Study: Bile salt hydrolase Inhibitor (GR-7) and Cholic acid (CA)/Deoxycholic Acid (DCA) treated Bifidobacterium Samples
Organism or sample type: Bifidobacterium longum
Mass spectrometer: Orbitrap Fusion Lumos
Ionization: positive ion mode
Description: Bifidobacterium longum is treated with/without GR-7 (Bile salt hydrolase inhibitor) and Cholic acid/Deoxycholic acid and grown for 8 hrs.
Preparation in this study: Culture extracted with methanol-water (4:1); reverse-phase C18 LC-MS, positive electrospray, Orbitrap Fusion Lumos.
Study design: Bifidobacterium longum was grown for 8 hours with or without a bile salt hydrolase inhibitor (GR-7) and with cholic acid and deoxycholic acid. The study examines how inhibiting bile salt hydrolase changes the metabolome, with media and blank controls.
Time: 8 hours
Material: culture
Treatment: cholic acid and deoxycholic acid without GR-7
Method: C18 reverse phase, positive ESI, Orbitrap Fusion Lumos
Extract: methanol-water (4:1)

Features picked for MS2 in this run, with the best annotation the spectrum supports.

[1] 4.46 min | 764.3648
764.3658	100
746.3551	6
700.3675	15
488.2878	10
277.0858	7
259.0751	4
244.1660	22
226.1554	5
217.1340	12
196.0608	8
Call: Likely formula C35H53N7O10S ([M+H]+, ion C35H54N7O10S+). (p = 0.95).
Candidates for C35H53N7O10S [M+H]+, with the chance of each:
23% CS(=O)CCC(NC(=O)C(N)CCC(=O)O)C(=O)N1CCCC1C(=O)NC(Cc1ccccc1)C(=O)N1CCCC1C(=O)NC(CCCCN)C(=O)O (in silico)
77% none of these
Peaks:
764.3658 C35H54N7O10S+ precursor
746.3551 C35H52N7O9S+ loss of H2O
244.1660 C11H22N3O3+
226.1554 C11H20N3O2+
217.1340 C13H17N2O+

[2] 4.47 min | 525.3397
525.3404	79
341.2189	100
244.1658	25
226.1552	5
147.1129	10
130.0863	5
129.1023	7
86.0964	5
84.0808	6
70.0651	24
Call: Likely formula C25H44N6O6 ([M+H]+, ion C25H45N6O6+). (p = 0.99).
Candidates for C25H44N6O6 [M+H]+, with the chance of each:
15% CCC(C)C(NC(=O)C(C)N)C(=O)N1CCCC1C(=O)N1CCCC1C(=O)NC(CCCCN)C(=O)O (in silico)
9% CC(C)CC(NC(=O)C(C)N)C(=O)N1CCCC1C(=O)N1CCCC1C(=O)NC(CCCCN)C(=O)O (in silico)
76% none of these
Peaks:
525.3404 C25H45N6O6+ precursor
341.2189 C16H29N4O4+
244.1658 C11H22N3O3+
226.1552 C11H20N3O2+
147.1129 C6H15N2O2+
130.0863 C6H12NO2+
129.1023 C6H13N2O+
86.0964 C5H12N+
84.0808 C5H10N+
70.0651 C4H8N+

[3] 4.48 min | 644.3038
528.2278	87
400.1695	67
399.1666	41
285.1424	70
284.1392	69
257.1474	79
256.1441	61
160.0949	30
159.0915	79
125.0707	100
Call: Likely formula C30H41N7O9 ([M+H]+, ion C30H42N7O9+). Class: Polypeptides. (p = 0.99).
Candidates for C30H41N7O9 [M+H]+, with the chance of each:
19% CC(C)C(NC(=O)C(CCC(N)=O)NC(=O)C(CC(=O)O)NC(=O)C(Cc1c[nH]c2ccccc12)NC(=O)C1CCCN1)C(=O)O (in silico)
81% none of these
Peaks:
400.1695 C15H24N6O7+•
399.1666 C20H23N4O5+
284.1392 C16H18N3O2+
257.1474 C10H19N5O3+•
256.1441 C15H18N3O+
159.0915 C10H11N2+
125.0707 C6H9N2O+

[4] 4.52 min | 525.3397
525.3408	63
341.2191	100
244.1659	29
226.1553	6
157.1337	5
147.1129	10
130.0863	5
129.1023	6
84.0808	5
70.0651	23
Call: Likely formula C25H44N6O6 ([M+H]+, ion C25H45N6O6+). Class: Polypeptides. (p = 0.99).
Candidates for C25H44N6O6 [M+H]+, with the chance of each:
15% CCC(C)C(NC(=O)C(C)N)C(=O)N1CCCC1C(=O)N1CCCC1C(=O)NC(CCCCN)C(=O)O (in silico)
9% CC(C)CC(NC(=O)C(C)N)C(=O)N1CCCC1C(=O)N1CCCC1C(=O)NC(CCCCN)C(=O)O (in silico)
76% none of these
Peaks:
525.3408 C25H45N6O6+ precursor
341.2191 C18H31NO5+•
244.1659 C11H22N3O3+
226.1553 C11H20N3O2+
157.1337 C8H17N2O+
147.1129 C6H15N2O2+
130.0863 C6H12NO2+
129.1023 C6H13N2O+
84.0808 C5H10N+
70.0651 C4H8N+

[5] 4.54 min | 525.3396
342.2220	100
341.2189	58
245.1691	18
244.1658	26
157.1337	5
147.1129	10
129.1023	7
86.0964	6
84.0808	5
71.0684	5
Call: Likely formula C25H44N6O6 ([M+H]+, ion C25H45N6O6+). Class: Polypeptides. (p = 0.97).
Candidates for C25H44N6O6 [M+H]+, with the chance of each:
10% CCC(C)C(NC(=O)C(C)N)C(=O)N1CCCC1C(=O)N1CCCC1C(=O)NC(CCCCN)C(=O)O (in silico)
5% CC(C)CC(NC(=O)C(C)N)C(=O)N1CCCC1C(=O)N1CCCC1C(=O)NC(CCCCN)C(=O)O (in silico)
85% none of these
Peaks:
341.2189 C16H29N4O4+
244.1658 C11H22N3O3+
157.1337 C8H17N2O+
147.1129 C6H15N2O2+
129.1023 C6H13N2O+
86.0964 C5H12N+
84.0808 C5H10N+

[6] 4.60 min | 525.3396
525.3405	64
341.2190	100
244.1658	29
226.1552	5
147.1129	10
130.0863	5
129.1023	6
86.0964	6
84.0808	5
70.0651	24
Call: Likely formula C25H44N6O6 ([M+H]+, ion C25H45N6O6+). (p = 0.99).
Candidates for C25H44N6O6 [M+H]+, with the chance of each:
15% CCC(C)C(NC(=O)C(C)N)C(=O)N1CCCC1C(=O)N1CCCC1C(=O)NC(CCCCN)C(=O)O (in silico)
9% CC(C)CC(NC(=O)C(C)N)C(=O)N1CCCC1C(=O)N1CCCC1C(=O)NC(CCCCN)C(=O)O (in silico)
76% none of these
Peaks:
525.3405 C25H45N6O6+ precursor
341.2190 C16H29N4O4+
244.1658 C11H22N3O3+
226.1552 C11H20N3O2+
147.1129 C6H15N2O2+
130.0863 C6H12NO2+
129.1023 C6H13N2O+
86.0964 C5H12N+
84.0808 C5H10N+
70.0651 C4H8N+

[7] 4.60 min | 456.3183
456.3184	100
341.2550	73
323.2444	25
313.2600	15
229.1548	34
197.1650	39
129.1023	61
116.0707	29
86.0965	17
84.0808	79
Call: Likely formula C22H41N5O5 ([M+H]+, ion C22H42N5O5+). (p = 0.98).
Candidates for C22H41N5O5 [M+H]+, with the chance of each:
9% CC(C)CC(NC(=O)C(NC(=O)C(N)CCCCN)C(C)C)C(=O)N1CCCC1C(=O)O (in silico)
3% CCC(C)C(NC(=O)C(NC(=O)C(N)CCCCN)C(C)C)C(=O)N1CCCC1C(=O)O (in silico)
88% none of these
Peaks:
456.3184 C22H42N5O5+ precursor
341.2550 C17H33N4O3+
323.2444 C17H31N4O2+
313.2600 C16H33N4O2+
229.1548 C11H21N2O3+
197.1650 C11H21N2O+
129.1023 C6H13N2O+
116.0707 C5H10NO2+
86.0965 C5H12N+
84.0808 C5H10N+

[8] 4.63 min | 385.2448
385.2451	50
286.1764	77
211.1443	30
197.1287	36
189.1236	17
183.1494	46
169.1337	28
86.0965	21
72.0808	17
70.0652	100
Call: Likely formula C18H32N4O5 ([M+H]+, ion C18H33N4O5+). (p = 1.00).
Candidates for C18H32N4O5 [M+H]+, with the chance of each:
14% CC(C)CC(NC(=O)C1CCCN1C(=O)C(N)C(C)C)C(=O)NCC(=O)O (in silico)
5% CCC(C)C(NC(=O)C1CCCN1C(=O)C(N)C(C)C)C(=O)NCC(=O)O (in silico)
81% none of these
Peaks:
385.2451 C18H33N4O5+ precursor
286.1764 C13H24N3O4+ loss of C5H9NO
211.1443 C11H19N2O2+
197.1287 C10H17N2O2+
189.1236 C8H17N2O3+
183.1494 C10H19N2O+
169.1337 C9H17N2O+
86.0965 C5H12N+
72.0808 C4H10N+
70.0652 C4H8N+
